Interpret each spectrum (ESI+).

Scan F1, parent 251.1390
up to 5%: 95.0491 [C6H7O+] / 143.0851 [C11H11+] / 149.0960 [C10H13O+] / 151.0868 [C8H11N2O+] / 163.0750 [C10H11O2+ loss of C3H8N2O] / 173.1079 [C11H13N2+ loss of C2H6O3] / 179.0820 [C9H11N2O2+ loss of C4H8O] / 190.0859 [C11H12NO2+ loss of C2H7NO] / 191.1064 [C12H15O2+ loss of CH4N2O] / 201.1015 [C12H13N2O+ loss of CH6O2] / 205.0824 / 205.0977 [C11H13N2O2+ loss of C2H6O] / 205.1355 / 207.1494 [C12H19N2O+ loss of CO2] / 215.0819 / 215.1185 [C13H15N2O+ loss of 2 H2O] / 219.1127 [C12H15N2O2+ loss of CH4O] | 5 to 20%: 189.1389 [C12H17N2+ loss of CH2O3] / 223.1443 [C12H19N2O2+ loss of CO] / 233.0929 | over 20%: 233.1288 [C13H17N2O2+ loss of H2O] / 251.1397 [precursor]
ID: Composition C13H19N2O3+; not identified further. RT = 2.2 min

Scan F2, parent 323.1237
up to 5%: 85.0282 [C4H5O2+] / 95.0491 [C6H7O+] / 109.0648 [C7H9O+] / 111.0439 [C6H7O2+] / 161.0961 [C11H13O+] / 164.0705 [C9H10NO2+] / 171.1175 [C13H15+] / 174.0914 [C11H12NO+] / 175.0749 [C11H11O2+] / 185.0969 [C13H13O+] / 233.1303 / 259.1039 / 263.1023 [C13H15N2O4+ loss of C2H4O2] / 279.1339 [C14H19N2O4+ loss of CO2] / 305.0728 / 305.1483 | 5 to 20%: 122.0600 [C7H8NO+] / 261.1234 [C14H17N2O3+ loss of CH2O3] / 277.1187 [C14H17N2O4+ loss of CH2O2] / 287.1019 [C15H15N2O4+ loss of 2 H2O] | over 20%: 305.1136 [C15H17N2O5+ loss of H2O] / 323.1236 [precursor]
ID: Composition C15H19N2O6+; not identified further. RT = 1.9 min

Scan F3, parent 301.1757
up to 5%: 95.0494 [C6H7O+] / 109.0649 [C7H9O+] / 112.0394 [C5H6NO2+] / 132.0809 [C9H10N+] / 133.0649 [C9H9O+] / 135.0806 [C9H11O+] / 138.0547 [C7H8NO2+] / 145.0650 [C10H9O+] / 176.1073 [C11H14NO+] / 178.1230 [C11H16NO+] / 200.1156 / 204.1025 [C12H14NO2+ loss of C2H11NO3] / 212.1285 [C11H18NO3+ loss of C3H7NO2] / 239.1739 / 255.1401 / 273.1822 / 283.1302 | 5 to 20%: 194.1181 [C11H16NO2+] / 222.1126 [C12H16NO3+ loss of C2H9NO2] / 240.1233 [C12H18NO4+ loss of C2H7NO] / 283.1662 [C14H23N2O4+ loss of H2O] | over 20%: 301.1772 [precursor]
ID: Composition C14H25N2O5+; not identified further. RT = 2.0 min

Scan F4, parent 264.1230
up to 5%: 160.1120 [C11H14N+] / 185.0838 / 186.0922 / 190.0861 / 200.1073 [C13H14NO+ loss of CH2O2 + H2O] / 203.0940 / 204.1029 / 218.0828 / 219.1133 / 220.1338 [C13H18NO2+ loss of CO2] / 222.1131 [C12H16NO3+ loss of C2H2O] / 228.1022 [C14H14NO2+ loss of 2 H2O] / 231.1128 / 246.1363 | 5 to 20%: 218.1178 [C13H16NO2+ loss of CH2O2] | over 20%: 246.1127 [C14H16NO3+ loss of H2O] / 264.1236 [precursor]
ID: Composition C14H18NO4+; not identified further. RT = 2.1 min

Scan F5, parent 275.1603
up to 5%: 81.0701 / 113.0600 / 165.1026 / 210.9505 / 228.9612 / 257.1266 / 257.1512 | 5 to 20%: 112.0758 [C6H10NO+] / 140.0707 [C7H10NO2+] / 183.1131 [C9H15N2O2+ loss of C3H8O3] / 201.1239 [C9H17N2O3+ loss of C3H6O2] / 215.1392 [C10H19N2O3+ loss of C2H4O2] / 233.1498 [C10H21N2O4+ loss of C2H2O] / 275.1630 [precursor] | over 20%: 139.0867 [C7H11N2O+] / 154.0863 [C8H12NO2+] / 163.0867 [C9H11N2O+] / 181.0974 [C9H13N2O2+ loss of C3H10O3]
ID: Composition C12H23N2O5+; not identified further. RT = 1.8 min

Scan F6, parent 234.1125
up to 5%: 81.0701 / 93.0697 / 98.0599 / 125.0592 / 126.0555 / 160.0760 [C10H10NO+ loss of C3H6O2] / 173.0834 / 181.0850 / 190.0860 [C11H12NO2+ loss of C2H4O] / 190.1231 [C12H16NO+ loss of CO2] / 190.1381 / 191.1276 / 192.1021 / 199.0959 / 206.1170 [C12H16NO2+ loss of CO] / 210.9510 / 213.0614 / 216.1385 / 228.9612 | 5 to 20%: 216.1020 [C13H14NO2+ loss of H2O] | over 20%: 188.1071 [C12H14NO+ loss of CH2O2] / 234.1124 [precursor]
ID: Composition C13H16NO3+; not identified further. RT = 2.1 min

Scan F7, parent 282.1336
up to 5%: 80.0497 [C5H6N+] / 93.0698 [C7H9+] / 94.0652 [C6H8N+] / 105.0700 [C8H9+] / 107.0856 [C8H11+] / 111.0804 [C7H11O+] / 131.0854 [C10H11+] / 132.0808 [C9H10N+] / 160.0758 [C10H10NO+] / 176.1070 [C11H14NO+] / 218.1179 [C13H16NO2+ loss of CH2O2 + H2O] / 222.1126 [C12H16NO3+ loss of C2H4O2] / 264.1232 [C14H18NO4+ loss of H2O] | 5 to 20%: 149.0962 [C10H13O+] / 151.0754 [C9H11O2+] / 178.0863 [C10H12NO2+] / 191.1067 [C12H15O2+ loss of C2H5NO3] / 194.1176 [C11H16NO2+ loss of C3H4O3] / 224.0918 [C11H14NO4+ loss of C3H6O] / 240.1231 [C12H18NO4+ loss of C2H2O] | over 20%: 236.1282 [C13H18NO3+ loss of CH2O2] / 282.1339 [precursor]
ID: C14H20NO5+; most likely C14H19NO5 as [M+H]+. No structure assigned. Class: Carboxylic acids and derivatives. RT = 2.0 min.
Ranked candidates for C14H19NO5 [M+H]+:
  22% CC(=O)C=CC=C(C)C1CNC(C(=O)O)C1CC(=O)O (in silico)
  78% not listed

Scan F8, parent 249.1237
up to 5%: 95.0492 / 107.0856 / 133.1015 / 146.0956 / 160.0755 / 170.0962 [C12H12N+ loss of CH5NO3] / 175.0758 / 202.9610 / 203.1050 / 204.1021 / 205.1333 / 232.0976 | 5 to 20%: 144.0809 [C10H10N+] / 158.0967 [C11H12N+ loss of C2H5NO3] / 172.0996 [C11H12N2+•] / 202.0862 [C12H12NO2+ loss of CH5NO] / 213.1024 [C13H13N2O+ loss of 2 H2O] | over 20%: 187.1231 [C12H15N2+ loss of CH2O3] / 231.1133 [C13H15N2O2+ loss of H2O] / 249.1239 [precursor]
ID: C13H17N2O3+; most likely C13H16N2O3 as [M+H]+. No structure assigned. RT = 1.7 min

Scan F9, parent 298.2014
up to 5%: 122.0967 [C8H12N+] / 234.1123 | 5 to 20%: 80.0496 [C5H6N+] / 83.0857 [C6H11+] / 88.0395 [C3H6NO2+] / 95.0857 [C7H11+] / 109.1013 [C8H13+] / 121.1014 [C9H13+] / 137.0964 [C9H13O+] / 193.1591 [C13H21O+] / 234.0761 / 252.0876 / 262.1084 / 264.1237 / 280.0825 / 280.1165 / 280.1566 | over 20%: 126.0551 [C6H8NO2+] / 168.1018 [C9H14NO2+] / 186.1125 [C9H16NO3+] / 280.1903 [C16H26NO3+ loss of H2O] / 298.2015 [precursor]
ID: Composition C16H28NO4+; not identified further. RT = 2.1 min

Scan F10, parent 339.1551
up to 5%: 93.0698 [C7H9+] / 97.0648 [C6H9O+] / 124.0758 [C7H10NO+] / 164.0713 [C9H10NO2+] / 207.1131 [C11H15N2O2+] / 215.1068 [C14H15O2+] / 232.0976 [C13H14NO3+] / 257.1280 [C15H17N2O2+ loss of CH6O4] / 275.0963 / 275.1381 / 277.1544 [C15H21N2O3+ loss of CH2O3] / 279.0975 [C13H15N2O5+ loss of C3H8O] / 285.1229 [C16H17N2O3+ loss of 3 H2O] / 293.1119 / 293.1504 [C15H21N2O4+ loss of CH2O2] / 303.0981 / 322.0941 / 322.1338 | 5 to 20%: 303.1342 [C16H19N2O4+ loss of 2 H2O] / 321.1075 | over 20%: 321.1453 [C16H21N2O5+ loss of H2O] / 339.1562 [precursor]
ID: Best ion formula, uncertain: C16H23N2O6+. RT = 2.1 min

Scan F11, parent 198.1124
up to 5%: 120.0445 [C7H6NO+ loss of C3H10O2] / 122.0600 | 5 to 20%: 123.0679 / 151.0629 [C8H9NO2+•] / 198.1121 [precursor] | over 20%: 166.0864 [C9H12NO2+ loss of CH4O]
ID: C10H16NO3+; most likely C10H15NO3 as [M+H]+. No structure assigned. RT = 2.1 min

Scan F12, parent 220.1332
up to 5%: 111.0439 [C6H7O2+] / 129.0697 [C10H9+ loss of C3H9NO2] / 146.0959 [C10H12N+ loss of C3H6O2] / 160.1121 [C11H14N+ loss of C2H4O2] / 162.0909 [C10H12NO+ loss of C3H6O] / 174.0913 [C11H12NO+ loss of C2H6O] / 174.1272 [C12H16N+ loss of CH2O2] / 175.0868 / 192.1000 / 192.1150 [C12H16O2+•] / 202.0859 / 202.1053 / 202.1221 [C13H16NO+ loss of H2O] / 203.0807 | over 20%: 220.1332 [precursor]
ID: Composition C13H18NO2+; not identified further. RT = 2.2 min

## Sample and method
Source given for the study: environmental samples
Mass spectrometer: Q Exactive
Extract: solid phase extraction (PPL), methanol
Method: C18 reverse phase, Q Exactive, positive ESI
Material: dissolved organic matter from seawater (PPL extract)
Data set: Lab ETNP 2017 and 2018
